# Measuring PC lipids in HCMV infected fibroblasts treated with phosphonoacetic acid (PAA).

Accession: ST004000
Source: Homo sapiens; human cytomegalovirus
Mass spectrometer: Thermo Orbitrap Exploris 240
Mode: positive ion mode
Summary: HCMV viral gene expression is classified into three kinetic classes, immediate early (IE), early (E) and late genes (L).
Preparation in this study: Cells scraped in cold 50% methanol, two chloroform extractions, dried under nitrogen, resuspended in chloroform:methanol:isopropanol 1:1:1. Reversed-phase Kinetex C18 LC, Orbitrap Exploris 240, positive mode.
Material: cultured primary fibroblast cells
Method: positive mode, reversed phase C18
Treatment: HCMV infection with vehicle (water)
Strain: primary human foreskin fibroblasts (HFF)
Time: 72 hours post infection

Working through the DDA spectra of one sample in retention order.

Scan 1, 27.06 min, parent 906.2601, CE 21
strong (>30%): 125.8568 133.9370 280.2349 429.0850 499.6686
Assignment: Not annotated.

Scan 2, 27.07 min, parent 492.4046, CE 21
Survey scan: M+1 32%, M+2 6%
strong (>30%): 102.1277
medium (5-30%): 492.4040 [C30H54NO4+ precursor]
weak (<5%): 85.1011 [C6H13+]
Assignment: Ion formula probably C30H54NO4+. Confidence 0.81.

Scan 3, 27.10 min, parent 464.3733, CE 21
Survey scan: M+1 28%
strong (>30%): 74.0964 [C4H12N+]
medium (5-30%): 464.3731 [C28H50NO4+ precursor]
weak (<5%): 391.2840
Assignment: Ion formula probably C28H50NO4+. Confidence 0.78.

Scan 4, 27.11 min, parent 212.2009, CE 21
strong (>30%): 212.2008 [C13H26NO+ precursor]
medium (5-30%): 140.1432 [C9H18N+ (loss of C4H8O)]
weak (<5%): 52.0068 58.0651 [C3H8N+] 72.0807 [C4H10N+] 86.0963 [C5H12N+] 100.1121 [C6H14N+] 112.1120 [C7H14N+] 126.1276 [C8H16N+ (loss of C5H10O)] 152.1431 [C10H18N+ (loss of C3H8O)] 154.1588 [C10H20N+ (loss of C3H6O)] 170.1539 [C10H20NO+ (loss of C3H6)] 202.0898 205.7819
Assignment: Ion formula C13H26NO+; adduct and structure open. Confidence 0.99.

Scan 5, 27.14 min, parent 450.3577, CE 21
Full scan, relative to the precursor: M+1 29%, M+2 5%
strong (>30%): 60.0808 [C3H10N+]
medium (5-30%): 391.2847 [C24H39O4+ (loss of C3H9N)] 450.3572 [C27H48NO4+ precursor]
weak (<5%): 149.0233 [C8H5O3+]
Assignment: Ion formula C27H48NO4+; adduct and structure open. Confidence 0.97.

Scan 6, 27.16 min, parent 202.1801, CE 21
strong (>30%): 170.1539 [C10H20NO+ (loss of CH4O)] 184.1698 [C11H22NO+ (loss of H2O)] 202.1801 [C11H24NO2+ precursor]
medium (5-30%): 112.1120 [C7H14N+ (loss of C4H10O2)] 200.0623
Assignment: C11H24NO2+; most likely C11H23NO2 as [M+H]+. No structure assigned. Confidence 0.97.
Ranked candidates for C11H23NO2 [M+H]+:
  11-aminoundecanoicacid, NCCCCCCCCCCC(=O)O 11%
  other 89%

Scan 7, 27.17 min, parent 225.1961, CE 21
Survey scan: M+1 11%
strong (>30%): 225.1962 [C13H25N2O+ precursor]
medium (5-30%): 100.1120 [C6H14N+]
weak (<5%): 95.0854 [C7H11+] 102.1277 [C6H16N+] 114.8702 154.1588 [C10H20N+ (loss of C3H5NO)]
Assignment: C13H25N2O+; most likely C13H24N2O as [M+H]+. No structure assigned. Confidence 0.78.
Ranked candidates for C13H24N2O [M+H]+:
  Dicyclohexylurea, O=C(NC1CCCCC1)NC1CCCCC1 36%
  other 64%

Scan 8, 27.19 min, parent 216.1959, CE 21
strong (>30%): 184.1695 [C11H22NO+ (loss of CH4O)] 198.1852 [C12H24NO+ (loss of H2O)] 216.1957 [C12H26NO2+ precursor]
medium (5-30%): 91.0992 93.9876 126.1277 [C8H16N+ (loss of C4H10O2)] 132.8330 140.1435 [C9H18N+ (loss of C3H8O2)] 156.1383 [C9H18NO+ (loss of C3H8O)]
Assignment: C12H26NO2+; most likely C12H25NO2 as [M+H]+. No structure assigned. Confidence 0.89.

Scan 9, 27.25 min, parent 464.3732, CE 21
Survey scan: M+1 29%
strong (>30%): 74.0964 [C4H12N+]
medium (5-30%): 464.3730 [C28H50NO4+ precursor]
weak (<5%): 57.0700 391.2843
Assignment: Ion formula probably C28H50NO4+. Confidence 0.78.

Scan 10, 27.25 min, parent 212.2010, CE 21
strong (>30%): 212.2009 [C13H26NO+ precursor]
medium (5-30%): 140.1434 [C9H18N+ (loss of C4H8O)] 154.1589 [C10H20N+ (loss of C3H6O)]
weak (<5%): 65.0355 70.0652 [C4H8N+] 72.0808 [C4H10N+] 83.0856 [C6H11+] 86.0963 [C5H12N+] 112.1119 [C7H14N+] 127.1708 152.1435 [C10H18N+ (loss of C3H8O)] 152.1589 160.2091 170.1534 [C10H20NO+ (loss of C3H6)]
Assignment: Ion formula C13H26NO+; adduct and structure open. Confidence 0.99.

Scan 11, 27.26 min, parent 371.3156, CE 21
strong (>30%): 59.9704 129.0546 [C6H9O3+] 147.0657 [C6H11O4+] 192.1406
Assignment: Ion formula C22H43O4+; adduct and structure open. Confidence 0.93.

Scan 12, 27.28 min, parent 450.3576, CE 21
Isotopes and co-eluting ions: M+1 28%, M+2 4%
strong (>30%): 60.0808 [C3H10N+]
medium (5-30%): 391.2838 [C24H39O4+ (loss of C3H9N)] 450.3578 [C27H48NO4+ precursor]
weak (<5%): 149.0235 [C8H5O3+]
Assignment: Ion formula C27H48NO4+; adduct and structure open. Confidence 0.97.

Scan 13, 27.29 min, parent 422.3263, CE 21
strong (>30%): 60.0808 71.0855 [C5H11+] 149.0235 [C8H5O3+] 167.0341 [C8H7O4+] 240.1338 361.7372 391.2851 [C24H39O4+ (loss of CH5N)]
medium (5-30%): 85.0700 88.1053
Assignment: Ion formula C25H44NO4+; adduct and structure open. Class: Benzene and substituted derivatives. Confidence 1.00.

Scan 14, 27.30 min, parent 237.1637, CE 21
strong (>30%): 131.0855 [C10H11+] 237.1637 [C18H21+ precursor]
weak (<5%): 68.9400 107.0855 [C8H11+] 204.2484 222.1399
Assignment: Ion formula C18H21+; adduct and structure open. Confidence 0.99.

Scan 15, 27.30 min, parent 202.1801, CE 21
strong (>30%): 170.1541 [C10H20NO+ (loss of CH4O)] 184.1698 [C11H22NO+ (loss of H2O)] 202.1803 [C11H24NO2+ precursor]
medium (5-30%): 112.1119 [C7H14N+ (loss of C4H10O2)] 126.1273 [C8H16N+ (loss of C3H8O2)] 190.7767 200.0623
Assignment: C11H24NO2+; most likely C11H23NO2 as [M+H]+. No structure assigned. Confidence 0.97.
Ranked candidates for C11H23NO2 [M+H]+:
  11-aminoundecanoicacid, NCCCCCCCCCCC(=O)O 11%
  other 89%

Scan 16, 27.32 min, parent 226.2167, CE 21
strong (>30%): 226.2167 [C14H28NO+ precursor]
medium (5-30%): 90.9766 100.1120 [C6H14N+] 126.1277 [C8H16N+] 154.1588 [C10H20N+ (loss of C4H8O)]
weak (<5%): 53.9789 86.0965 [C5H12N+] 184.1686 [C11H22NO+ (loss of C3H6)]
Assignment: Ion formula C14H28NO+; adduct and structure open. Confidence 0.99.

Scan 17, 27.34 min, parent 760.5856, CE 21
strong (>30%): 184.0733 [C5H15NO4P+] 760.5845 [C42H83NO8P+ precursor]
medium (5-30%): 149.0452 [C5H9O5+] 239.0957 281.0517 283.0485 299.0617 355.0696 359.0295 361.0268 373.1092 417.0332 578.6434 622.6402
Assignment: phosphatidylcholine; PC 34:1; C42H82NO8P; [M+H]+.

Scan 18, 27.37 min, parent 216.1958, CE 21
strong (>30%): 126.1277 [C8H16N+ (loss of C4H10O2)] 184.1696 [C11H22NO+ (loss of CH4O)] 198.1854 [C12H24NO+ (loss of H2O)] 216.1955 [C12H26NO2+ precursor]
medium (5-30%): 48.9086 54.0305 56.0129 [C2H2NO+] 155.0710 211.2473
Assignment: C12H26NO2+; most likely C12H25NO2 as [M+H]+. No structure assigned. Confidence 0.89.

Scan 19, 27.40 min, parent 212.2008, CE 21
strong (>30%): 212.2008 [C13H26NO+ precursor]
medium (5-30%): 140.1433 [C9H18N+ (loss of C4H8O)]
weak (<5%): 58.0652 [C3H8N+] 70.0652 [C4H8N+] 72.0807 [C4H10N+] 83.0855 [C6H11+] 86.0964 [C5H12N+] 100.1120 [C6H14N+] 112.1121 [C7H14N+] 126.1278 [C8H16N+ (loss of C5H10O)] 129.1070 152.1434 [C10H18N+ (loss of C3H8O)] 154.1589 [C10H20N+ (loss of C3H6O)] 170.1540 [C10H20NO+ (loss of C3H6)]
Assignment: Ion formula C13H26NO+; adduct and structure open. Confidence 0.99.

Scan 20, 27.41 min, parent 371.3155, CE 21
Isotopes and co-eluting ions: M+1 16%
strong (>30%): 111.0440 [C6H7O2+] 129.0546 [C6H9O3+] 147.0652 [C6H11O4+]
medium (5-30%): 57.0699 [C4H9+ from *CCCC] 71.0856 [C5H11+] 101.0598 [C5H9O2+] 203.0855 241.1803 [C14H25O3+ from *C(=O)CCCCC(=O)OCC(CC)CCCC] 259.1901 [C14H27O4+ from *OC(=O)CCCCC(=O)OCC(CC)CCCC] 285.0096 355.0714 371.3155 [C22H43O4+ precursor]
weak (<5%): 73.0469 143.0704
Assignment: Di(2-ethylhexyl) adipate, C22H42O4, [M+H]+, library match (level 2). SMILES CCCCC(CC)COC(=O)CCCCC(=O)OCC(CC)CCCC

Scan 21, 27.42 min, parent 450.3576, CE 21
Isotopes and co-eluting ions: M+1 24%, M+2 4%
strong (>30%): 60.0808 [C3H10N+]
medium (5-30%): 203.0854 391.2832 [C24H39O4+ (loss of C3H9N)] 450.3579 [C27H48NO4+ precursor]
weak (<5%): 149.0232 [C8H5O3+]
Assignment: Ion formula C27H48NO4+; adduct and structure open. Confidence 0.97.

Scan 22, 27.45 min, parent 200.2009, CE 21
strong (>30%): 140.1434 [C9H18N+ (loss of C3H8O)] 200.2009 [C12H26NO+ precursor]
weak (<5%): 168.1748
Assignment: C12H26NO+; most likely C12H25NO as [M+H]+. No structure assigned. Confidence 0.94.

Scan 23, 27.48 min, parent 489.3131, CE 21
strong (>30%): 377.1876 [C21H30O4P+] 433.2504 [C25H38O4P+ (loss of C4H8)] 489.3130 [C29H46O4P+ precursor]
medium (5-30%): 100.1122 271.3030 321.1253 [C17H22O4P+]
weak (<5%): 160.9852 169.1279 188.0856 255.1554 319.0721 345.8712
Assignment: C29H46O4P+; most likely C29H45O4P as [M+H]+. No structure assigned. Confidence 0.90.
Ranked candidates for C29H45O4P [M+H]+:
  bis(2,4-ditert-butylphenyl) methyl phosphate, COP(=O)(Oc1ccc(C(C)(C)C)cc1C(C)(C)C)Oc1ccc(C(C)(C)C)cc1C(C)(C)C 20%
  other 80%

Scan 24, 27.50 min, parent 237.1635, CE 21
strong (>30%): 131.0854 [C10H11+] 237.1636 [C18H21+ precursor]
weak (<5%): 83.9019 84.8829 107.0855 [C8H11+] 108.1200 219.1748 222.1401
Assignment: Ion formula C18H21+; adduct and structure open. Confidence 0.99.
Ranked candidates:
  1,1-bis(3,5-dimethylphenyl)ethanol, Cc1cc(C)cc(C(C)(O)c2cc(C)cc(C)c2)c1 as [M+H-H2O]+ 8%
  4-[1-(3,4-dimethylphenyl)ethenyl]-1,2-dimethylbenzene, C=C(c1ccc(C)c(C)c1)c1ccc(C)c(C)c1 as [M+H]+ 5%
  1-[1-(3,5-dimethylphenyl)ethenyl]-3,5-dimethylbenzene, C=C(c1cc(C)cc(C)c1)c1cc(C)cc(C)c1 as [M+H]+ 4%
  1,1-bis(2,5-dimethylphenyl)ethanol, Cc1ccc(C)c(C(C)(O)c2cc(C)ccc2C)c1 as [M+H-H2O]+ 3%
  other 80%

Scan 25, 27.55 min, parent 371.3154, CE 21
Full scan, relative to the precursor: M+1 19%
strong (>30%): 111.0440 [C6H7O2+] 129.0546 [C6H9O3+] 147.0652 [C6H11O4+] 371.3159 [C22H43O4+ precursor]
medium (5-30%): 57.0699 [C4H9+ from *CCCC] 71.0855 [C5H11+] 101.0596 [C5H9O2+] 241.1803 [C14H25O3+ from *C(=O)CCCCC(=O)OCC(CC)CCCC] 259.1901 [C14H27O4+ from *OC(=O)CCCCC(=O)OCC(CC)CCCC] 355.0700
weak (<5%): 285.0114 356.0742
Assignment: C22H42O4, seen as [M+H]+. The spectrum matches Di(2-ethylhexyl) adipate, CCCCC(CC)COC(=O)CCCCC(=O)OCC(CC)CCCC (MSI level 2).

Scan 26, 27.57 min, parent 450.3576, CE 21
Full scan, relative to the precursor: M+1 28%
strong (>30%): 60.0808 [C3H10N+]
medium (5-30%): 149.0231 [C8H5O3+] 391.2835 [C24H39O4+ (loss of C3H9N)] 450.3573 [C27H48NO4+ precursor]
Assignment: Ion formula C27H48NO4+; adduct and structure open. Confidence 0.97.

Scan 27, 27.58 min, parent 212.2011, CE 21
strong (>30%): 212.2009 [C13H26NO+ precursor]
medium (5-30%): 140.1433 [C9H18N+ (loss of C4H8O)]
weak (<5%): 72.0807 [C4H10N+] 83.0854 [C6H11+] 86.0965 [C5H12N+] 112.1118 [C7H14N+] 126.1277 [C8H16N+ (loss of C5H10O)] 146.0986 152.1434 [C10H18N+ (loss of C3H8O)] 154.1590 [C10H20N+ (loss of C3H6O)] 170.1538 [C10H20NO+ (loss of C3H6)]
Assignment: Ion formula C13H26NO+; adduct and structure open. Confidence 0.99.

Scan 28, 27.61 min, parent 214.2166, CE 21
strong (>30%): 154.1590 [C10H20N+ (loss of C3H8O)] 214.2166 [C13H28NO+ precursor]
medium (5-30%): 158.0270
weak (<5%): 90.8976 114.8569 141.0009 185.9527
Assignment: C13H28NO+; most likely C13H27NO as [M+H]+. No structure assigned. Confidence 0.93.

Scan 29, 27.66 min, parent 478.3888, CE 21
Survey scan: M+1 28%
strong (>30%): 88.1120 [C5H14N+]
medium (5-30%): 478.3878 [C29H52NO4+ precursor]
weak (<5%): 71.0856 [C5H11+] 391.2849
Assignment: Ion formula probably C29H52NO4+. Confidence 0.78.

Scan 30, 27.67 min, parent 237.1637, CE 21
strong (>30%): 131.0855 [C10H11+] 237.1636 [C18H21+ precursor]
weak (<5%): 107.0855 [C8H11+] 222.1399
Assignment: Ion formula C18H21+; adduct and structure open. Confidence 0.99.
Ranked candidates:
  1,1-bis(3,5-dimethylphenyl)ethanol, Cc1cc(C)cc(C(C)(O)c2cc(C)cc(C)c2)c1 as [M+H-H2O]+ 8%
  4-[1-(3,4-dimethylphenyl)ethenyl]-1,2-dimethylbenzene, C=C(c1ccc(C)c(C)c1)c1ccc(C)c(C)c1 as [M+H]+ 5%
  1-[1-(3,5-dimethylphenyl)ethenyl]-3,5-dimethylbenzene, C=C(c1cc(C)cc(C)c1)c1cc(C)cc(C)c1 as [M+H]+ 4%
  1,1-bis(2,5-dimethylphenyl)ethanol, Cc1ccc(C)c(C(C)(O)c2cc(C)ccc2C)c1 as [M+H-H2O]+ 3%
  other 80%

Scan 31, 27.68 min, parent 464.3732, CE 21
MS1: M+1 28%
strong (>30%): 74.0964 [C4H12N+]
medium (5-30%): 464.3737 [C28H50NO4+ precursor]
Assignment: Ion formula probably C28H50NO4+. Confidence 0.78.

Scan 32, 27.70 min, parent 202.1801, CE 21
strong (>30%): 170.1540 [C10H20NO+ (loss of CH4O)] 184.1698 [C11H22NO+ (loss of H2O)] 202.1802 [C11H24NO2+ precursor]
medium (5-30%): 60.9232 70.0330 112.1121 [C7H14N+ (loss of C4H10O2)] 126.1278 [C8H16N+ (loss of C3H8O2)] 130.0966 200.0625
weak (<5%): 56.0458
Assignment: C11H24NO2+; most likely C11H23NO2 as [M+H]+. No structure assigned. Confidence 0.97.
Ranked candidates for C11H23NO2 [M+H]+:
  11-aminoundecanoicacid, NCCCCCCCCCCC(=O)O 11%
  other 89%

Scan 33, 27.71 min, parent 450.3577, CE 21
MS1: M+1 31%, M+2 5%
strong (>30%): 60.0808 [C3H10N+]
medium (5-30%): 391.2845 [C24H39O4+ (loss of C3H9N)] 450.3576 [C27H48NO4+ precursor]
weak (<5%): 149.0232 [C8H5O3+]
Assignment: Ion formula C27H48NO4+; adduct and structure open. Confidence 0.97.
